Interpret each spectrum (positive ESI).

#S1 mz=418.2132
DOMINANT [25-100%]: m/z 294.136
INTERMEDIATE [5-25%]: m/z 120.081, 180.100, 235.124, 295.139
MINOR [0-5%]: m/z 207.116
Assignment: No confident match or formula. tR 4.0 min.

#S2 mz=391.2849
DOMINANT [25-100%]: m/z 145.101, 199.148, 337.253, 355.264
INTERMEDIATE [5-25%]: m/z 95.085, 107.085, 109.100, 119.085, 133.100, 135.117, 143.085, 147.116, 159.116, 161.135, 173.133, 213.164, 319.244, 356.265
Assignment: [M+H-H2O]+, C24H40O5, CC(CCC(=O)O)C1CCC2C3C(O)CC4CC(O)CCC4(C)C3CC(O)C12C, cholic acid [level 2] The spectrum does not separate it from 3a,4b,7a-trihydroxy-5b-cholanoic acid (CC(CCC(=O)O)C1CCC2C3C(O)CC4C(O)C(O)CCC4(C)C3CCC12C). (Lipids and lipid-like molecules > Steroids and steroid derivatives). tR 4.0 min.
Fragment ions: 355.264 C24H35O2+ (loss of 2 H2O) | 337.253 C24H33O+ (loss of 3 H2O) | 213.164 C16H21+ (loss of C8H18O4) | 199.148 C15H19+ (loss of C9H20O4) | 173.133 C13H17+ | 159.116 C12H15+ | 147.116 C11H15+ | 145.101 C11H13+ | 143.085 C11H11+ | 135.117 C10H15+ | 133.100 C10H13+ | 119.085 C9H11+ | 109.100 C8H13+ | 107.085 C8H11+ | 95.085 C7H11+

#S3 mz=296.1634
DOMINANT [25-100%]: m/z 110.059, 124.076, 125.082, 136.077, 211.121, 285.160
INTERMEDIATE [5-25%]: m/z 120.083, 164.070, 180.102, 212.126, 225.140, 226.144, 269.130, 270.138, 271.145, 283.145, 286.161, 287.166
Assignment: No annotation. tR 4.1 min.

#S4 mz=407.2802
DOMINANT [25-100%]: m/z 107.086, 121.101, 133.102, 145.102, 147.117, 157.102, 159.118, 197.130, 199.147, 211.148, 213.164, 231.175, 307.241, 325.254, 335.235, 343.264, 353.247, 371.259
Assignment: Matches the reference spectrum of 3-alpha-7-beta-12-keto. Formula C24H38O5, ion [M+H]+, structure CC(CCC(=O)O)C1CCC2C3C(O)CC4CC(O)CCC4(C)C3CC(=O)C12C. Class: Steroids and steroid derivatives. tR 4.2 min.
Fragment ions: 371.259 C24H35O3+ (loss of 2 H2O) | 353.247 C24H33O2+ (loss of 3 H2O) | 343.264 C23H35O2+ (loss of CH2O2 + H2O) | 335.235 C24H31O+ (loss of H8O4) | 307.241 C23H31+ (loss of CH8O5) | 231.175 C16H23O+ (loss of C8H16O4) | 213.164 C16H21+ (loss of C8H18O5) | 211.148 C16H19+ (loss of C8H20O5) | 199.147 C15H19+ | 157.102 C12H13+ | 147.117 C11H15+ | 145.102 C11H13+ | 133.102 C10H13+ | 121.101 C9H13+ | 107.086 C8H11+

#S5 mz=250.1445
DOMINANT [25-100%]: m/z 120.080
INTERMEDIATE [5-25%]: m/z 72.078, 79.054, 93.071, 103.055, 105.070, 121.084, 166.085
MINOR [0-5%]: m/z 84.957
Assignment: [M+H]+ of 2-pentanamido-3-phenylpropanoic acid (C14H19NO3); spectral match. CCCCC(=O)NC(Cc1ccccc1)C(=O)O. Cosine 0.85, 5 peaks. tR 4.2 min.
Fragment ions: 166.085 C9H12NO2+ from *NC(Cc1ccccc1)C(=O)O | 120.080 C8H10N+ phenylalanine immonium

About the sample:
Sample origin: Acinonyx jubatus
Instrument: maXis
Run details: treatment: diet transition phase 3; method: C18 UHPLC, maXis Q-TOF, positive mode; material: feces; extract: 50% methanol
Data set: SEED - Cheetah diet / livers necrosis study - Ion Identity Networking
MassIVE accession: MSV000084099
